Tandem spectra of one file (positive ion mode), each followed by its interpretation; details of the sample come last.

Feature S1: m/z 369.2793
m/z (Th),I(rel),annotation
119.0857,100.0,C9H11+
369.2790,71.5,precursor
105.0703,64.6,C8H9+
203.1796,40.2,C15H23+
95.0496,37.2,C6H7O+
147.1170,33.9,C11H15+
297.2212,31.8,C21H29O+
133.1013,20.7,C10H13+
69.0706,20.1,C5H9+
193.1221,19.7,C12H17O2+
81.0704,19.1,C6H9+
285.1845,18.1,C19H25O2+
123.0808,15.9,C8H11O+
283.2054,15.9,C20H27O+
137.0600,15.2,
109.1016,14.5,C8H13+
95.0861,14.0,C7H11+
227.1794,13.9,C17H23+
189.1635,12.5,C14H21+
123.1171,11.6,C9H15+
121.1012,11.4,C9H13+
71.0498,11.2,C4H7O+
The ion is C25H37O2+. Retention 367 s.
Possible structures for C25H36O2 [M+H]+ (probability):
Variecolin, C=C(C)C1CCC2(C)CCC3(C)CC4C(C)CC(=O)C4C(C=O)=CCC3C12, p=0.15
other, p=0.85

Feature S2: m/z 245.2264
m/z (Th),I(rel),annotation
245.2265,100.0,precursor
161.1326,28.5,C12H17+
121.1014,20.2,C9H13+
133.1013,19.4,C10H13+
147.1170,16.8,C11H15+
175.1483,16.6,C13H19+
95.0860,15.9,C7H11+
163.1482,15.3,C12H19+
93.0704,12.7,C7H9+
81.0705,12.5,C6H9+
107.0860,11.3,C8H11+
149.1326,10.1,C11H17+
119.0857,10.0,C9H11+
67.0550,9.1,C5H7+
91.0548,8.8,C7H7+
105.0704,8.8,C8H9+
135.1169,8.5,C10H15+
109.1014,8.2,C8H13+
79.0549,6.5,C6H7+
189.1639,6.4,C14H21+
123.1171,4.6,C9H15+
69.0705,4.5,C5H9+
The ion is C18H29+. Retention 367 s.

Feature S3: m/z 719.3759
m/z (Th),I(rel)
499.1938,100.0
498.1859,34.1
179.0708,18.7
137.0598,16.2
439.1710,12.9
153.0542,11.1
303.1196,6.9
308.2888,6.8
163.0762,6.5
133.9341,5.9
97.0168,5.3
No annotation. Retention 369 s.

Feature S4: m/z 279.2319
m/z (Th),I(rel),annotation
81.0705,100.0,C6H9+
95.0860,92.6,C7H11+
67.0550,80.9,C5H7+
109.1015,70.6,C8H13+
279.2319,54.9,precursor
123.1171,46.6,C9H15+
137.1325,15.6,C10H17+
121.1013,8.9,C9H13+
69.0706,8.0,C5H9+
107.0860,7.0,C8H11+
93.0704,6.0,C7H9+
83.0861,5.7,C6H11+
173.1324,5.3,
149.1326,4.8,C11H17+
135.1172,4.4,C10H15+
261.2212,4.3,C18H29O+
55.0550,4.3,C4H7+
223.1692,4.2,C14H23O2+
79.0548,4.2,C6H7+
133.1011,4.1,C10H13+
151.1482,4.0,C11H19+
187.1482,3.7,
The ion is C18H31O2+. Class: Fatty Acyls. Retention 369 s.

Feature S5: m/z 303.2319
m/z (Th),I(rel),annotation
177.0911,100.0,C11H13O2+
303.2320,70.9,precursor
191.1068,56.5,C12H15O2+
151.0755,47.7,C9H11O2+
99.0810,25.3,C6H11O+
205.1226,24.0,C13H17O2+
71.0862,21.6,C5H11+
137.0598,14.6,
57.0707,12.9,C4H9+
109.1014,12.7,C8H13+
95.0862,12.6,C7H11+
81.0707,11.6,C6H9+
69.0706,11.2,C5H9+
93.0704,9.0,C7H9+
119.0859,8.5,C9H11+
133.1013,8.3,C10H13+
107.0860,7.4,C8H11+
107.0497,7.3,C7H7O+
123.1171,7.3,C9H15+
189.1642,7.0,C14H21+
189.0910,6.9,C12H13O2+
146.0725,6.1,
The ion is C20H31O2+. Retention 369 s.

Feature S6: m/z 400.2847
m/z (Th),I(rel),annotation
180.1020,100.0,C10H14NO2+
400.2858,94.2,precursor
382.2741,34.3,C25H36NO2+
206.1174,33.2,C12H16NO2+
220.1333,18.7,C13H18NO2+
95.0861,17.7,C7H11+
207.1746,15.4,C14H23O+
215.1791,14.7,C16H23+
354.2794,13.5,C24H36NO+
81.0706,13.0,C6H9+
244.1323,12.5,
109.1016,11.5,C8H13+
189.1639,11.4,C14H21+
194.1180,11.1,C11H16NO2+
133.1013,9.8,C10H13+
149.1328,9.5,C11H17+
262.1441,9.2,C15H20NO3+
196.0975,9.0,C10H14NO3+
107.0860,8.9,C8H11+
258.1484,8.8,C16H20NO2+
105.0705,8.6,C8H9+
69.0707,8.4,C5H9+
Best ion formula, uncertain: C25H38NO3+. Retention 370 s.

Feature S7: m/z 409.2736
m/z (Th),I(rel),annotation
137.0598,100.0,
409.2729,93.7,precursor
71.0862,52.6,C5H11+
99.0809,39.4,C6H11O+
69.0707,19.3,C5H9+
163.0756,16.3,C10H11O2+
135.1170,15.2,C10H15+
309.1839,14.1,
287.1637,11.3,C18H23O3+
109.1016,8.2,C8H13+
227.1069,8.1,C15H15O2+
93.0703,7.7,C7H9+
310.1924,7.2,
81.0705,7.1,C6H9+
275.1647,7.1,C17H23O3+
107.0861,6.7,C8H11+
189.0908,6.5,C12H13O2+
151.0753,5.9,C9H11O2+
259.2056,5.8,C18H27O+
391.2627,5.7,C27H35O2+
241.1225,5.6,C16H17O2+
311.2005,5.5,C21H27O2+
The ion is C27H37O3+. Retention 374 s.

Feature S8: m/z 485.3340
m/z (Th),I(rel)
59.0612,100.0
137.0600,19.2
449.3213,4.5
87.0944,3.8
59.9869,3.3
Unknown. Retention 374 s.

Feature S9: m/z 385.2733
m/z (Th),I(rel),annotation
137.0598,100.0,
385.2733,64.1,precursor
57.0707,52.2,C4H9+
127.1120,26.7,C8H15O+
249.1852,20.9,C16H25O2+
367.2591,15.6,
109.1017,12.3,C8H13+
123.0808,11.5,C8H11O+
81.0706,10.5,C6H9+
123.1168,9.6,C9H15+
69.0707,9.1,C5H9+
201.1641,9.0,C15H21+
259.1331,9.0,C16H19O3+
135.1167,7.6,C10H15+
159.1174,7.0,C12H15+
105.0703,6.6,C8H9+
55.9486,4.6,
The ion is C25H37O3+. Retention 375 s.

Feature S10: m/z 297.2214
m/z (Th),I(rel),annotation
297.2214,100.0,precursor
109.0652,61.9,C7H9O+
256.2636,36.7,
145.1013,19.6,C11H13+
187.1484,16.2,C14H19+
131.0856,15.6,C10H11+
147.0807,13.1,C10H11O+
81.0704,13.0,C6H9+
105.0704,10.8,C8H9+
95.0859,9.4,C7H11+
107.0495,9.3,C7H7O+
93.0704,8.5,C7H9+
123.1172,8.3,C9H15+
159.0810,7.8,C11H11O+
201.1640,7.6,C15H21+
109.1017,7.1,C8H13+
95.0498,7.1,C6H7O+
119.0861,7.1,C9H11+
241.1591,7.0,C17H21O+
159.1169,6.8,C12H15+
133.1012,6.0,C10H13+
69.0707,5.9,C5H9+
The ion is C21H29O+. Retention 378 s.
Possible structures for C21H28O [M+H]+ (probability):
CC#CC1CCC2C3CCC4=CC(=O)CCC4C3CCC12C, p=0.06
C=C1CC2(CC)C(=C)CCC2C2CCC3=CC(=O)CCC3C12, p=0.04
C#CC1(C)CCC2C3CCC4=CC(=O)CCC4C3CCC21C, p=0.03
other, p=0.87

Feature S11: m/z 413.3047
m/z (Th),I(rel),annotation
177.0911,100.0,C11H13O2+
137.0598,58.4,
413.3055,38.5,precursor
145.0649,32.4,C10H9O+
81.0706,13.3,C6H9+
121.1014,12.2,C9H13+
135.1168,11.7,C10H15+
163.0757,11.0,C10H11O2+
95.0860,10.6,C7H11+
151.0751,7.6,C9H11O2+
219.2111,7.4,C16H27+
109.1012,7.4,C8H13+
83.0860,7.3,C6H11+
189.0911,6.8,C12H13O2+
175.0763,6.6,C11H11O2+
67.0552,6.2,C5H7+
69.0707,6.2,C5H9+
123.1175,6.1,C9H15+
97.1021,5.6,C7H13+
117.0705,4.9,C9H9+
131.0499,4.8,C9H7O+
162.0679,4.4,
The ion is C27H41O3+. Class: Prenol lipids. Retention 379 s.

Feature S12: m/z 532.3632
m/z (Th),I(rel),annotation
95.0497,100.0,C6H7O+
137.0599,16.6,
177.0910,11.1,C11H13O2+
149.0965,10.1,C10H13O+
131.0862,5.2,C10H11+
179.0705,4.4,C10H11O3+
167.1065,3.9,
119.0856,3.1,
155.1430,2.7,
163.9856,2.4,
121.1013,2.3,
138.0616,2.3,
107.0861,2.2,
426.1062,2.1,
260.8187,2.1,
233.0757,2.0,
Level 4: C31H50NO6+. Retention 379 s.

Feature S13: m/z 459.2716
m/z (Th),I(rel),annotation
459.2715,100.0,precursor
137.0598,48.0,
163.0755,20.5,C10H11O2+
177.0910,8.6,C11H13O2+
399.2514,8.1,C23H36NaO4+
317.2479,5.9,C21H33O2+
159.0418,5.6,C8H8NaO2+
131.0496,3.9,C9H7O+
339.2289,2.7,C21H32NaO2+
81.0706,2.5,C6H9+
95.0859,1.9,
250.1025,1.5,
145.8178,1.5,
304.9939,1.4,
C25H40NaO6+; most likely C25H40O6 as [M+Na]+. No structure assigned. Class: Fatty Acyls. Retention 380 s.
Possible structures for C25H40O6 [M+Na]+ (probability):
diacetoxy-10-gingerdiol, CCCCCCCCCC(CC(CCc1ccc(O)c(OC)c1)OC(C)=O)OC(C)=O, p=0.45
CCCCCC(CCC)C(CC(CCc1ccc(O)c(OC)c1)OC(C)=O)OC(C)=O (in silico), p=0.03
other, p=0.52

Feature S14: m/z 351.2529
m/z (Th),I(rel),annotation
179.1068,100.0,C11H15O2+
161.0963,26.1,C11H13O+
133.1014,25.1,C10H13+
107.0860,17.9,C8H11+
135.1167,11.7,C10H15+
93.0704,9.5,C7H9+
121.0650,6.5,C8H9O+
197.1183,5.5,C11H17O3+
105.0705,3.4,
137.0600,2.7,
173.1535,2.7,
81.0705,2.5,
119.0856,2.2,
151.1118,2.2,
C21H35O4+; most likely C21H34O4 as [M+H]+. No structure assigned. Retention 381 s.
Possible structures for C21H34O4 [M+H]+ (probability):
CCCCCCCCCC(=O)OC1CC(C)(C)C2=CC(=O)OC2(C)C1 (in silico), p=0.15
CC(C)CC(C)(C(=O)OC1(C)CC2CC(C1)C1C(=O)OCC21)C(C)C, p=0.12
other, p=0.73

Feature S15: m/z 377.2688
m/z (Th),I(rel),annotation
137.0598,100.0,
163.0753,49.4,C10H11O2+
177.0916,17.3,C11H13O2+
131.0493,12.9,C9H7O+
317.2488,10.3,C21H33O2+
145.0651,5.1,C10H9O+
191.1065,4.3,C12H15O2+
81.0704,4.1,C6H9+
95.0860,3.4,
69.0704,3.3,
117.0703,3.2,
109.1015,3.1,
71.0863,2.8,
354.1914,2.7,
The ion is C23H37O4+. Retention 382 s.

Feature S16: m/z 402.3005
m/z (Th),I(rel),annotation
180.1021,100.0,C10H14NO2+
402.3018,64.0,precursor
384.2898,32.9,C25H38NO2+
194.1176,14.1,C11H16NO2+
246.1494,12.7,C15H20NO2+
95.0859,7.6,C7H11+
109.1016,6.6,C8H13+
191.1800,5.7,C14H23+
235.2054,4.8,C16H27O+
135.1169,4.7,C10H15+
220.1340,4.2,C13H18NO2+
107.0860,3.5,
206.1186,3.2,
81.0706,3.1,
260.1633,3.1,
234.1484,2.8,
152.1069,2.5,
87.0022,2.2,
The ion is C25H40NO3+. Retention 384 s.

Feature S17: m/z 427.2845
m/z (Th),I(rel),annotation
137.0598,100.0,
135.1170,25.7,C10H15+
177.0547,18.0,C10H9O3+
427.2840,14.1,precursor
107.0859,13.6,C8H11+
93.0704,11.5,C7H9+
99.0809,10.5,C6H11O+
71.0862,10.2,C5H11+
109.1016,4.9,C8H13+
145.0284,4.9,C9H5O2+
179.0703,4.8,C10H11O3+
275.1640,4.0,C17H23O3+
291.2321,3.3,
277.2168,3.0,
69.0706,2.8,
81.0705,2.5,
177.0902,2.1,
249.2208,2.0,
The ion is C27H39O4+. Retention 385 s.

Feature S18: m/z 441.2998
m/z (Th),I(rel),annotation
137.0599,100.0,
151.0754,27.3,C9H11O2+
441.2976,27.1,precursor
135.1169,16.9,C10H15+
69.0704,11.8,C5H9+
107.0857,10.9,C8H11+
93.0703,10.2,C7H9+
119.0857,10.1,C9H11+
71.0862,9.7,C5H11+
95.0860,9.6,C7H11+
123.0806,7.7,C8H11O+
418.1574,7.2,
85.1020,6.4,C6H13+
86.0968,5.2,
113.0958,5.2,C7H13O+
The ion is C28H41O4+. Retention 386 s.

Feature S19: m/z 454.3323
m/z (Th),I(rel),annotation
454.3320,100.0,precursor
137.0599,21.6,
318.2791,10.9,C21H36NO+
163.0754,4.4,C10H11O2+
177.0907,1.8,C11H13O2+
317.2482,1.7,C21H33O2+
138.0632,1.7,
436.3217,1.6,C29H42NO2+
218.1546,1.4,C14H20NO+
246.1857,1.3,C16H24NO+
57.0707,0.9,C4H9+
300.1963,0.9,C19H26NO2+
330.2796,0.9,C22H36NO+
356.2581,0.9,C23H34NO2+
135.1170,0.7,
413.2640,0.7,
274.2176,0.6,
131.0494,0.6,
69.0706,0.6,
364.2226,0.5,
162.1272,0.5,
302.2476,0.5,
The ion is C29H44NO3+. Class: Phenols. Retention 387 s.

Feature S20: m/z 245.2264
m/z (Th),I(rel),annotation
245.2264,100.0,precursor
161.1325,23.2,C12H17+
147.1168,21.9,C11H15+
133.1013,20.5,C10H13+
95.0860,17.0,C7H11+
119.0856,16.7,C9H11+
121.1014,16.0,C9H13+
175.1482,15.8,C13H19+
81.0705,14.1,C6H9+
105.0704,13.8,C8H9+
149.1324,13.2,C11H17+
135.1166,12.5,C10H15+
93.0704,11.7,C7H9+
189.1636,9.9,C14H21+
91.0547,9.2,C7H7+
107.0861,9.1,C8H11+
163.1478,8.9,C12H19+
123.1172,8.4,C9H15+
109.1014,6.7,C8H13+
79.0548,6.2,C6H7+
67.0549,6.2,C5H7+
203.1799,5.3,C15H23+
The ion is C18H29+. Retention 388 s.

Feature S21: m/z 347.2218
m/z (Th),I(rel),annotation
177.0547,100.0,C10H9O3+
347.2216,84.8,precursor
71.0862,18.2,C5H11+
145.0284,17.2,C9H5O2+
95.0860,14.6,C7H11+
81.0705,13.6,C6H9+
57.0707,11.8,C4H9+
85.1018,11.1,C6H13+
155.1431,9.6,C10H19O+
329.2110,9.3,C21H29O3+
197.1535,7.7,C12H21O2+
137.0598,7.2,
203.0704,5.9,C12H11O3+
69.0705,4.4,C5H9+
297.1847,4.1,C20H25O2+
67.0550,4.0,
143.0492,3.8,
145.0648,3.7,
175.0758,2.6,
137.1325,2.2,
171.0441,2.0,
The ion is C21H31O4+. Retention 389 s.

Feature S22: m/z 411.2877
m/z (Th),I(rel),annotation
411.2867,100.0,precursor
137.0597,19.8,
81.0705,12.7,C6H9+
135.1170,8.1,C10H15+
217.1953,7.8,C16H25+
133.1018,6.9,C10H13+
95.0862,6.9,C7H11+
109.1011,5.5,C8H13+
370.2494,5.2,C22H35NaO3+•
147.1173,5.1,C11H15+
399.3098,4.4,
93.0702,4.4,C7H9+
137.1328,4.3,C10H17+
163.0747,4.3,C10H11O2+
69.0706,4.2,C5H9+
189.8194,4.1,
107.0861,3.8,C8H11+
67.0546,3.5,C5H7+
80.9242,3.2,
The ion is C25H40NaO3+. This ion alone may not settle the call. Retention 390 s.

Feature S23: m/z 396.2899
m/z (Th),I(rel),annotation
215.1794,100.0,C16H23+
396.2904,36.2,precursor
145.1015,10.1,C11H13+
159.1170,9.0,C12H15+
272.1644,6.4,C17H22NO2+
194.1194,5.8,
173.1328,5.1,C13H17+
215.1585,4.7,
81.0703,3.7,
95.0860,3.6,
133.1013,3.6,
164.1974,3.5,
147.1177,3.4,
390.1368,3.4,
286.1772,3.2,
Best ion formula, uncertain: C26H38NO2+. Retention 391 s.

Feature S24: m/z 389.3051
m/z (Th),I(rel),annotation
177.0911,100.0,C11H13O2+
137.0598,43.4,
145.0649,37.0,C10H9O+
95.0495,11.6,C6H7O+
131.0492,7.0,C9H7O+
162.0676,6.0,
163.0753,5.8,C10H11O2+
117.0701,5.1,C9H9+
167.1075,3.8,
81.0703,2.9,
119.0855,2.8,
121.1014,2.5,
107.0860,2.5,
302.0231,2.5,
122.9665,2.2,
135.1166,2.2,
151.8494,2.2,
95.0862,2.1,
98.0981,2.0,
The ion is C25H41O3+. Class: Phenols. Retention 392 s.

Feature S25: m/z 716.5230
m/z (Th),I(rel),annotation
575.5035,100.0,C37H67O4+
95.0861,44.9,C7H11+
81.0705,42.7,C6H9+
306.2791,32.1,C20H36NO+
67.0550,27.2,C5H7+
57.0707,25.4,C4H9+
109.1016,24.8,C8H13+
71.0863,20.9,C5H11+
83.0861,16.6,C6H11+
85.1018,16.0,C6H13+
69.0706,13.5,C5H9+
123.1170,13.2,C9H15+
93.0703,9.1,C7H9+
97.1015,9.0,C7H13+
107.0859,7.8,C8H11+
121.1015,7.6,C9H13+
55.0551,6.8,C4H7+
79.0550,6.8,C6H7+
313.2733,6.6,C19H37O3+
263.2360,6.4,
239.2378,6.1,C16H31O+
137.1327,4.7,C10H17+
Fragments are those of a phosphatidylethanolamine. Mass fits PE 34:2, C39H74NO8P, as [M+H]+. Retention 392 s.

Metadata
Organism listed for the study: Homo sapiens
Instrument: Q Exactive
Material: food: ginger
Method: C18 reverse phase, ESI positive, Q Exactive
Extract: methanol-water (1:1)
Project: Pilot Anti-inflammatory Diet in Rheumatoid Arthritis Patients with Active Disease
Tags: rheumatoid arthritis, diet
Accession: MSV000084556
